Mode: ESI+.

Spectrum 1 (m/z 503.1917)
69.034 | 7 "C4H5O+" / 85.029 | 16 "C4H5O2+" / 91.055 | 3 / 97.029 | 6 "C5H5O2+"
105.070 | 4 "C8H9+" / 122.037 | 6 / 131.050 | 4 / 137.060 | 100 "C8H9O2+"
161.060 | 12 "C10H9O2+" / 163.076 | 6 "C10H11O2+" / 175.076 | 33 "C11H11O2+" / 187.076 | 8 "C12H11O2+"
191.086 | 5 "C15H11+" / 199.076 | 12 "C13H11O2+" / 202.078 | 4 / 203.086 | 7 "C16H11+"
219.081 | 9 "C16H11O+" / 231.081 | 8 "C17H11O+" / 247.076 | 5 "C17H11O2+" / 248.083 | 4
251.107 | 10 "C17H15O2+" / 259.076 | 6 "C18H11O2+" / 263.107 | 5 "C18H15O2+" / 279.102 | 10 "C18H15O3+"
291.102 | 12 "C19H15O3+" / 292.109 | 3 / 311.128 | 22 "C19H19O4+" / 323.128 | 20 "C20H19O4+"
ID: The ion is C26H31O10+. Confidence 1.00. CE 27.5.

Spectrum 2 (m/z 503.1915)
69.034 | 5 "C4H5O+" / 85.029 | 14 "C4H5O2+" / 91.055 | 4 "C7H7+" / 94.042 | 3
97.029 | 5 "C5H5O2+" / 105.070 | 4 "C8H9+" / 115.055 | 3 / 122.037 | 8
131.049 | 4 "C9H7O+" / 137.060 | 100 "C8H9O2+" / 161.060 | 13 "C10H9O2+" / 163.076 | 7 "C10H11O2+"
175.076 | 39 "C11H11O2+" / 187.076 | 7 "C12H11O2+" / 191.086 | 5 "C15H11+" / 199.076 | 13 "C13H11O2+"
202.078 | 4 / 203.086 | 6 "C16H11+" / 219.081 | 9 "C16H11O+" / 231.081 | 8 "C17H11O+"
247.076 | 4 / 251.107 | 10 "C17H15O2+" / 259.076 | 5 "C18H11O2+" / 263.108 | 5 "C18H15O2+"
279.102 | 9 "C18H15O3+" / 291.102 | 11 "C19H15O3+" / 311.128 | 23 "C19H19O4+" / 323.128 | 20 "C20H19O4+"
ID: The ion is C26H31O10+. Confidence 1.00. CE 27.5.

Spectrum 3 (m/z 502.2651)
59.050 | 2 / 69.034 | 1 / 70.066 | 18 "C4H8N+" / 79.055 | 4 "C6H7+"
81.034 | 4 / 81.071 | 12 "C6H9+" / 85.029 | 1 / 91.055 | 1
93.034 | 1 / 93.071 | 11 "C7H9+" / 105.070 | 1 / 109.029 | 2
110.097 | 14 "C7H12N+" / 121.102 | 9 "C9H13+" / 128.071 | 2 / 128.107 | 38 "C7H14NO+"
149.096 | 22 "C10H13O+" / 156.102 | 25 "C8H14NO2+" / 167.107 | 4 / 174.113 | 100 "C8H16NO3+"
293.138 | 2 / 311.150 | 1 / 329.160 | 1 / 484.255 | 7 "C24H38NO9+ (loss of H2O)"
502.265 | 36 "C24H40NO10+ precursor"
ID: The ion is C24H40NO10+. Confidence 0.97. CE 27.5.

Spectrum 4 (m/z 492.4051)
55.055 | 25 "C4H7+" / 57.071 | 24 "C4H9+" / 59.050 | 49 "C3H7O+" / 67.055 | 36 "C5H7+"
69.071 | 22 "C5H9+" / 71.050 | 49 "C4H7O+" / 79.055 | 16 "C6H7+" / 81.071 | 53 "C6H9+"
83.050 | 14 "C5H7O+" / 83.086 | 21 "C6H11+" / 85.066 | 27 "C5H9O+" / 91.055 | 25 "C7H7+"
93.070 | 45 "C7H9+" / 95.050 | 17 "C6H7O+" / 95.086 | 44 "C7H11+" / 97.102 | 20 "C7H13+"
105.070 | 21 "C8H9+" / 107.086 | 100 "C8H11+" / 109.102 | 41 "C8H13+" / 119.086 | 20 "C9H11+"
121.101 | 27 "C9H13+" / 125.096 | 90 "C8H13O+" / 135.117 | 29 "C10H15+" / 143.107 | 80 "C8H15O2+"
145.101 | 16 "C11H13+" / 147.117 | 16 "C11H15+" / 251.046 | 24 / 419.235 | 16
ID: C30H54NO4+; most likely C30H50O4 as [M+NH4]+. No structure assigned. Confidence 0.92. CE 27.5.

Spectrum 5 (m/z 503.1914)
79.055 | 4 / 85.029 | 8 "C4H5O2+" / 91.055 | 6 "C7H7+" / 93.070 | 3
105.070 | 7 "C8H9+" / 115.055 | 4 / 122.037 | 6 / 128.071 | 13
129.075 | 5 / 133.065 | 4 "C9H9O+" / 137.060 | 100 "C8H9O2+" / 147.081 | 4 "C10H11O+"
161.060 | 14 "C10H9O2+" / 163.039 | 4 "C9H7O3+" / 175.076 | 27 "C11H11O2+" / 187.075 | 9 "C12H11O2+"
191.086 | 7 "C15H11+" / 199.076 | 8 "C13H11O2+" / 203.086 | 5 "C16H11+" / 219.081 | 10 "C16H11O+"
231.080 | 5 "C17H11O+" / 247.076 | 4 "C17H11O2+" / 251.107 | 13 "C17H15O2+" / 259.076 | 4
279.102 | 11 "C18H15O3+" / 291.102 | 10 "C19H15O3+" / 311.128 | 31 "C19H19O4+" / 323.128 | 14 "C20H19O4+"
ID: The ion is C26H31O10+. Confidence 1.00. CE 27.5.

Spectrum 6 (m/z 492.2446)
69.034 | 9 "C4H5O+" / 81.034 | 10 "C5H5O+" / 85.029 | 26 "C4H5O2+" / 91.055 | 12 "C7H7+"
93.071 | 9 "C7H9+" / 95.050 | 10 "C6H7O+" / 97.065 | 9 "C6H9O+" / 105.070 | 38 "C8H9+"
106.029 | 17 / 107.086 | 14 "C8H11+" / 109.065 | 23 "C7H9O+" / 119.086 | 34 "C9H11+"
121.102 | 15 "C9H13+" / 123.081 | 10 "C8H11O+" / 123.117 | 13 "C9H15+" / 124.040 | 100
127.039 | 8 "C6H7O3+" / 133.101 | 28 "C10H13+" / 145.101 | 8 "C11H13+" / 147.117 | 54 "C11H15+"
165.128 | 9 "C11H17O+" / 173.133 | 8 "C13H17+" / 191.143 | 17 "C13H19O+" / 207.138 | 26 "C13H19O2+"
209.154 | 36 "C13H21O2+" / 227.164 | 29 "C13H23O3+" / 268.082 | 33 "C12H14NO6+" / 286.092 | 63 "C12H16NO7+"
ID: The ion is C22H38NO11+. Confidence 0.95. CE 27.5.

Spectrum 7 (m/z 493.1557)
85.029 | 35 "C4H5O2+" / 97.029 | 11 "C5H5O2+" / 109.029 | 14 "C6H5O2+" / 123.045 | 14 "C7H7O2+"
147.044 | 9 "C9H7O2+" / 151.039 | 30 "C8H7O3+" / 163.039 | 17 "C9H7O3+" / 165.055 | 14 "C9H9O3+"
169.050 | 100 "C8H9O4+" / 175.040 | 12 "C10H7O3+" / 181.050 | 51 "C9H9O4+" / 189.055 | 9 "C11H9O3+"
193.050 | 100 "C10H9O4+" / 205.049 | 14 "C11H9O4+" / 207.065 | 29 "C11H11O4+" / 211.060 | 88 "C10H11O5+"
229.050 | 13 "C13H9O4+" / 235.060 | 89 "C12H11O5+" / 241.049 | 9 "C14H9O4+" / 247.060 | 75 "C13H11O5+"
259.060 | 42 "C14H11O5+" / 265.071 | 17 "C13H13O6+" / 277.071 | 42 / 289.072 | 10
295.082 | 27 "C14H15O7+" / 301.070 | 8 / 313.095 | 29 / 331.102 | 9 "C14H19O9+"
ID: C20H29O14+; most likely C20H28O14 as [M+H]+. No structure assigned. Class: Organooxygen compounds. Confidence 0.99. CE 27.5.
Candidates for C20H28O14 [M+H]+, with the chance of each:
CC(=O)c1c(O)cc(O)c(C2OC(CO)C(O)C(O)C2O)c1OC1OC(CO)C(O)C(O)C1O (in silico), p=5%
CC(=O)c1c(O)cc(OC2OC(CO)C(O)C(O)C2O)c(C2OC(CO)C(O)C(O)C2O)c1O (in silico), p=4%
CC(=O)c1c(OC2OC(CO)C(O)C(O)C2O)cc(O)c(C2OC(CO)C(O)C(O)C2O)c1O, p=3%
something else, p=88%

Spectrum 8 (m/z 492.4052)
55.055 | 38 "C4H7+" / 67.055 | 53 "C5H7+" / 69.071 | 38 "C5H9+" / 71.050 | 23 "C4H7O+"
79.055 | 33 "C6H7+" / 81.071 | 94 "C6H9+" / 83.086 | 24 "C6H11+" / 85.066 | 18 "C5H9O+"
91.055 | 34 "C7H7+" / 93.071 | 84 "C7H9+" / 95.086 | 80 "C7H11+" / 105.070 | 62 "C8H9+"
107.086 | 100 "C8H11+" / 109.102 | 71 "C8H13+" / 119.086 | 51 "C9H11+" / 121.101 | 50 "C9H13+"
123.117 | 24 "C9H15+" / 125.096 | 47 "C8H13O+" / 133.101 | 41 "C10H13+" / 135.117 | 46 "C10H15+"
143.107 | 29 "C8H15O2+" / 145.102 | 32 "C11H13+" / 147.117 | 30 "C11H15+" / 149.133 | 17 "C11H17+"
159.117 | 29 "C12H15+" / 161.133 | 24 "C12H17+" / 173.133 | 17 "C13H17+" / 175.149 | 18 "C13H19+"
ID: C30H54NO4+; most likely C30H50O4 as [M+NH4]+. No structure assigned. Confidence 0.94. CE 27.5.

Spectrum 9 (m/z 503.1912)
69.034 | 2 / 85.029 | 5 "C4H5O2+" / 91.055 | 3 / 94.042 | 3
105.070 | 5 "C8H9+" / 115.054 | 3 / 122.037 | 7 / 133.065 | 4 "C9H9O+"
137.060 | 100 "C8H9O2+" / 159.081 | 3 / 161.060 | 14 "C10H9O2+" / 175.075 | 23 "C11H11O2+"
187.075 | 9 "C12H11O2+" / 190.078 | 2 / 191.085 | 8 "C15H11+" / 199.076 | 8 "C13H11O2+"
203.086 | 4 "C16H11+" / 219.080 | 11 "C16H11O+" / 231.080 | 5 "C17H11O+" / 247.075 | 5 "C17H11O2+"
248.083 | 3 / 251.107 | 14 "C17H15O2+" / 259.075 | 3 / 277.087 | 3
279.102 | 12 "C18H15O3+" / 291.102 | 7 "C19H15O3+" / 311.128 | 28 "C19H19O4+" / 323.128 | 14 "C20H19O4+"
ID: The ion is C26H31O10+. Confidence 1.00. CE 27.5.

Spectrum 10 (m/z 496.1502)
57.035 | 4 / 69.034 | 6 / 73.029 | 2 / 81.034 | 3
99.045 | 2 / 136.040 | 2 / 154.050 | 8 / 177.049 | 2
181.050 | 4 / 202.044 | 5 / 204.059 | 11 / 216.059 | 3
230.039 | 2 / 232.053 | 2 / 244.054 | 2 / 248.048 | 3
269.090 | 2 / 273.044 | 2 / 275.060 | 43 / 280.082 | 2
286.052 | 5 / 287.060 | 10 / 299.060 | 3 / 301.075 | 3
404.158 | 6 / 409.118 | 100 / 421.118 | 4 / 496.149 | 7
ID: No annotation. CE 27.5.

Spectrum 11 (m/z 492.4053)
55.055 | 21 "C4H7+" / 67.055 | 44 "C5H7+" / 69.071 | 40 "C5H9+" / 71.050 | 19 "C4H7O+"
79.055 | 45 "C6H7+" / 81.071 | 93 "C6H9+" / 83.086 | 16 "C6H11+" / 88.022 | 47
91.055 | 38 "C7H7+" / 93.070 | 100 "C7H9+" / 95.050 | 23 "C6H7O+" / 95.086 | 67 "C7H11+"
105.070 | 74 "C8H9+" / 107.086 | 87 "C8H11+" / 109.065 | 17 "C7H9O+" / 109.102 | 81 "C8H13+"
119.086 | 60 "C9H11+" / 121.102 | 45 "C9H13+" / 123.117 | 22 "C9H15+" / 127.112 | 23 "C8H15O+"
133.101 | 44 "C10H13+" / 135.117 | 73 "C10H15+" / 137.096 | 31 "C9H13O+" / 145.102 | 28 "C11H13+"
147.117 | 27 "C11H15+" / 153.127 | 18 "C10H17O+" / 159.117 | 26 "C12H15+" / 432.252 | 16
ID: C30H54NO4+; most likely C30H50O4 as [M+NH4]+. No structure assigned. Confidence 0.92. CE 27.5.

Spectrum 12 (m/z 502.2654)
67.055 | 51 "C5H7+" / 69.071 | 38 "C5H9+" / 79.055 | 44 "C6H7+" / 81.071 | 100 "C6H9+"
83.050 | 21 "C5H7O+" / 85.029 | 18 "C4H5O2+" / 91.055 | 52 "C7H7+" / 93.071 | 71 "C7H9+"
95.086 | 49 "C7H11+" / 105.070 | 69 "C8H9+" / 107.086 | 54 "C8H11+" / 109.065 | 18 "C7H9O+"
109.102 | 75 "C8H13+" / 117.070 | 30 "C9H9+" / 119.086 | 55 "C9H11+" / 121.101 | 28 "C9H13+"
131.086 | 35 "C10H11+" / 133.102 | 38 "C10H13+" / 135.117 | 23 "C10H15+" / 139.039 | 29 "C7H7O3+"
145.101 | 99 "C11H13+" / 147.117 | 33 "C11H15+" / 149.097 | 26 "C10H13O+" / 159.117 | 50 "C12H15+"
161.133 | 25 "C12H17+" / 163.112 | 22 "C11H15O+" / 201.165 | 64 "C15H21+" / 219.175 | 77 "C15H23O+"
ID: C24H40NO10+; most likely C24H36O10 as [M+NH4]+. No structure assigned. Confidence 0.94. CE 27.5.

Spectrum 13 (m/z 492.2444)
69.034 | 15 "C4H5O+" / 79.055 | 11 "C6H7+" / 81.034 | 11 "C5H5O+" / 81.071 | 21 "C6H9+"
85.029 | 35 "C4H5O2+" / 87.008 | 12 "C3H3O3+" / 93.070 | 14 "C7H9+" / 94.066 | 13
95.050 | 11 "C6H7O+" / 95.086 | 11 "C7H11+" / 97.029 | 12 "C5H5O2+" / 105.019 | 16 "C3H5O4+"
105.070 | 26 "C8H9+" / 107.086 | 14 "C8H11+" / 109.029 | 10 "C6H5O2+" / 109.065 | 19 "C7H9O+"
119.086 | 13 "C9H11+" / 121.102 | 100 "C9H13+" / 127.039 | 22 "C6H7O3+" / 131.086 | 15 "C10H11+"
133.101 | 27 "C10H13+" / 142.087 | 14 / 154.087 | 33 "C8H12NO2+" / 173.133 | 55 "C13H17+"
191.143 | 60 "C13H19O+" / 209.154 | 38 "C13H21O2+" / 227.165 | 27 "C13H23O3+" / 438.286 | 33
ID: The ion is C22H38NO11+. Confidence 1.00. CE 27.5.

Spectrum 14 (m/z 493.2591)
69.071 | 16 "C5H9+" / 131.049 | 10 "C9H7O+" / 135.044 | 100 "C8H7O2+" / 137.060 | 91 "C8H9O2+"
143.049 | 11 "C10H7O+" / 145.065 | 7 "C10H9O+" / 151.039 | 22 "C8H7O3+" / 157.065 | 6 "C11H9O+"
161.060 | 6 "C10H9O2+" / 163.076 | 6 "C10H11O2+" / 173.060 | 13 "C11H9O2+" / 175.076 | 16 "C11H11O2+"
187.076 | 14 "C12H11O2+" / 189.091 | 8 "C12H13O2+" / 201.091 | 6 "C13H13O2+" / 203.070 | 10 "C12H11O3+"
205.122 | 9 "C13H17O2+" / 215.106 | 6 / 231.138 | 9 "C15H19O2+" / 245.154 | 9 "C16H21O2+"
273.185 | 6 "C18H25O2+" / 289.181 | 7 "C18H25O3+" / 327.123 | 8 "C19H19O5+" / 357.134 | 7 "C20H21O6+"
395.186 | 7 "C24H27O5+ (loss of C6H10O)" / 425.196 | 33 "C25H29O6+ (loss of C5H8)" / 475.249 | 22 "C30H35O5+ (loss of H2O)" / 493.259 | 28 "C30H37O6+ precursor"
ID: The ion is C30H37O6+. Confidence 0.99. CE 27.5.

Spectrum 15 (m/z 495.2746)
69.071 | 19 "C5H9+" / 83.050 | 10 "C5H7O+" / 122.037 | 7 / 131.050 | 11 "C9H7O+"
137.060 | 100 "C8H9O2+" / 145.065 | 11 "C10H9O+" / 151.039 | 7 "C8H7O3+" / 151.076 | 15 "C9H11O2+"
157.065 | 7 "C11H9O+" / 163.075 | 16 "C10H11O2+" / 165.055 | 7 "C9H9O3+" / 175.076 | 23 "C11H11O2+"
177.091 | 7 "C11H13O2+" / 187.076 | 17 "C12H11O2+" / 189.091 | 16 "C12H13O2+" / 201.091 | 9 "C13H13O2+"
203.106 | 10 "C13H15O2+" / 205.122 | 17 "C13H17O2+" / 207.101 | 8 "C12H15O3+" / 221.117 | 7 "C13H17O3+"
231.138 | 10 "C15H19O2+" / 270.088 | 7 / 283.096 | 14 "C17H15O4+" / 291.102 | 9 "C19H15O3+"
323.128 | 16 "C20H19O4+" / 406.215 | 9 / 477.263 | 29 "C30H37O5+ (loss of H2O)" / 495.273 | 19 "C30H39O6+ precursor"
ID: The ion is C30H39O6+. Confidence 0.99. CE 27.5.

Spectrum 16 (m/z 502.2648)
53.039 | 1 / 69.034 | 1 / 70.066 | 16 "C4H8N+" / 75.045 | 2
79.055 | 3 / 81.034 | 3 / 81.071 | 2 / 85.029 | 1
91.055 | 3 / 93.070 | 19 "C7H9+" / 105.070 | 2 / 107.086 | 2
109.029 | 1 / 110.097 | 14 "C7H12N+" / 111.081 | 1 / 121.101 | 15 "C9H13+"
128.071 | 5 "C6H10NO2+" / 128.107 | 38 "C7H14NO+" / 131.086 | 1 / 149.096 | 2
153.128 | 1 / 156.102 | 24 "C8H14NO2+" / 167.107 | 1 / 174.113 | 100 "C8H16NO3+"
336.166 | 1 / 350.144 | 1 / 484.255 | 15 "C24H38NO9+ (loss of H2O)" / 502.265 | 19 "C24H40NO10+ precursor"
ID: The ion is C24H40NO10+. Class: Saccharolipids. Confidence 0.97. CE 27.5.

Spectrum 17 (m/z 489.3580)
55.055 | 8 "C4H7+" / 67.055 | 35 "C5H7+" / 69.071 | 9 "C5H9+" / 79.055 | 16 "C6H7+"
81.071 | 22 "C6H9+" / 83.087 | 5 "C6H11+" / 91.055 | 15 "C7H7+" / 93.071 | 21 "C7H9+"
95.086 | 16 "C7H11+" / 105.070 | 13 "C8H9+" / 107.086 | 12 "C8H11+" / 109.102 | 21 "C8H13+"
117.070 | 5 "C9H9+" / 119.086 | 16 "C9H11+" / 121.102 | 10 "C9H13+" / 131.086 | 10 "C10H11+"
133.101 | 11 "C10H13+" / 135.117 | 6 "C10H15+" / 145.101 | 9 "C11H13+" / 147.117 | 8 "C11H15+"
159.117 | 9 "C12H15+" / 171.117 | 5 "C13H15+" / 173.118 | 5 "C9H17O3+" / 173.133 | 7 "C13H17+"
379.299 | 7 / 397.310 | 11 "C27H41O2+ (loss of C3H8O3)" / 471.348 | 12 "C30H47O4+ (loss of H2O)" / 489.358 | 100 "C30H49O5+ precursor"
ID: The ion is C30H49O5+. Confidence 1.00. CE 27.5.

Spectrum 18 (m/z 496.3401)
57.071 | 3 / 58.066 | 1 / 60.082 | 17 "C3H10N+" / 71.074 | 7
71.086 | 2 / 81.071 | 1 / 85.102 | 1 / 86.097 | 51 "C5H12N+"
95.086 | 1 / 98.985 | 4 / 104.107 | 100 "C5H14NO+" / 125.000 | 27 "C2H6O4P+"
184.073 | 96 "C5H15NO4P+" / 258.111 | 1 / 313.274 | 2 / 478.329 | 9 "C24H49NO6P+ (loss of H2O)"
496.340 | 39 "C24H51NO7P+ precursor"
ID: Fragments are those of a lysophosphatidylcholine. Mass fits LPC 16:0, C24H50NO7P, as [M+H]+. CE 27.5.

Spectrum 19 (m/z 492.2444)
69.034 | 46 "C4H5O+" / 71.050 | 13 "C4H7O+" / 81.034 | 19 "C5H5O+" / 81.071 | 17 "C6H9+"
84.081 | 12 / 85.029 | 100 "C4H5O2+" / 87.008 | 45 "C3H3O3+" / 87.045 | 39 "C4H7O2+"
91.055 | 10 "C7H7+" / 95.086 | 12 "C7H11+" / 97.029 | 30 "C5H5O2+" / 99.044 | 15 "C5H7O2+"
105.019 | 60 "C3H5O4+" / 107.086 | 19 "C8H11+" / 109.029 | 26 "C6H5O2+" / 121.102 | 13 "C9H13+"
123.117 | 49 "C9H15+" / 127.039 | 67 "C6H7O3+" / 133.102 | 26 "C10H13+" / 145.050 | 26 "C6H9O4+"
149.096 | 11 "C10H13O+" / 167.071 | 11 "C9H11O3+" / 173.133 | 26 "C13H17+" / 191.143 | 45 "C13H19O+"
209.154 | 43 "C13H21O2+" / 227.164 | 42 "C13H23O3+" / 231.050 | 18 "C9H11O7+" / 317.145 | 10 "C11H25O10+"
ID: C22H38NO11+; most likely C22H34O11 as [M+NH4]+. No structure assigned. Confidence 0.93. CE 27.5.

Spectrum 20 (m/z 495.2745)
69.071 | 12 "C5H9+" / 122.037 | 8 / 129.070 | 5 "C10H9+" / 131.049 | 12 "C9H7O+"
137.060 | 100 "C8H9O2+" / 145.065 | 8 "C10H9O+" / 151.040 | 5 "C8H7O3+" / 151.076 | 8 "C9H11O2+"
157.065 | 6 "C11H9O+" / 163.076 | 11 "C10H11O2+" / 175.076 | 20 "C11H11O2+" / 177.091 | 6 "C11H13O2+"
187.075 | 8 "C12H11O2+" / 189.091 | 16 "C12H13O2+" / 201.091 | 8 "C13H13O2+" / 203.107 | 7 "C13H15O2+"
205.086 | 5 "C12H13O3+" / 205.122 | 10 "C13H17O2+" / 215.107 | 5 "C14H15O2+" / 217.122 | 7 "C14H17O2+"
231.138 | 14 "C15H19O2+" / 245.154 | 7 "C16H21O2+" / 273.185 | 8 "C18H25O2+" / 289.181 | 6 "C18H25O3+"
406.214 | 5 / 437.234 | 6 "C27H33O5+ (loss of C3H6O)" / 477.264 | 20 "C30H37O5+ (loss of H2O)" / 495.275 | 21 "C30H39O6+ precursor"
ID: The ion is C30H39O6+. Confidence 0.99. CE 27.5.

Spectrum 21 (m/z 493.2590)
69.071 | 13 "C5H9+" / 122.037 | 6 / 129.070 | 5 "C10H9+" / 131.049 | 5 "C9H7O+"
135.044 | 68 "C8H7O2+" / 137.060 | 100 "C8H9O2+" / 143.049 | 11 "C10H7O+" / 145.065 | 5 "C10H9O+"
151.039 | 19 "C8H7O3+" / 157.065 | 5 "C11H9O+" / 161.060 | 5 "C10H9O2+" / 173.060 | 8 "C11H9O2+"
175.076 | 11 "C11H11O2+" / 187.076 | 10 "C12H11O2+" / 189.091 | 5 "C12H13O2+" / 201.091 | 7 "C13H13O2+"
203.070 | 7 "C12H11O3+" / 205.086 | 5 "C12H13O3+" / 205.123 | 7 "C13H17O2+" / 231.137 | 6
245.154 | 5 "C16H21O2+" / 273.185 | 6 "C18H25O2+" / 327.123 | 10 "C19H19O5+" / 357.133 | 8 "C20H21O6+"
395.186 | 6 "C24H27O5+ (loss of C6H10O)" / 425.196 | 32 "C25H29O6+ (loss of C5H8)" / 475.248 | 24 "C30H35O5+ (loss of H2O)" / 493.258 | 17 "C30H37O6+ precursor"
ID: The ion is C30H37O6+. Confidence 0.99. CE 27.5.

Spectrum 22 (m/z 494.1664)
65.039 | 2 / 69.034 | 2 / 81.034 | 5 "C5H5O+" / 85.029 | 3
93.034 | 2 / 97.029 | 3 / 109.029 | 3 / 111.045 | 3
124.040 | 1 / 125.060 | 4 / 127.039 | 2 / 141.055 | 1
147.044 | 2 / 151.039 | 100 "C8H7O3+" / 163.039 | 2 / 169.050 | 15 "C8H9O4+"
295.082 | 8 "C14H15O7+" / 313.092 | 12 "C14H17O8+"
ID: C23H28NO11+; most likely C23H24O11 as [M+NH4]+. No structure assigned. Confidence 0.91. CE 27.5.
Candidates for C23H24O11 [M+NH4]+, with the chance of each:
COc1cc(C(=O)OCC2OC(Oc3ccccc3C=CC(=O)O)C(O)C(O)C2O)ccc1O (in silico), p=13%
something else, p=87%

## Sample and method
Organism listed for the study: Zanthoxylum armatum
Mass spectrometer: Q Exactive
Study: Reference metabolome of Zanthoxylum armatum, several tissues, redundant spectra removed
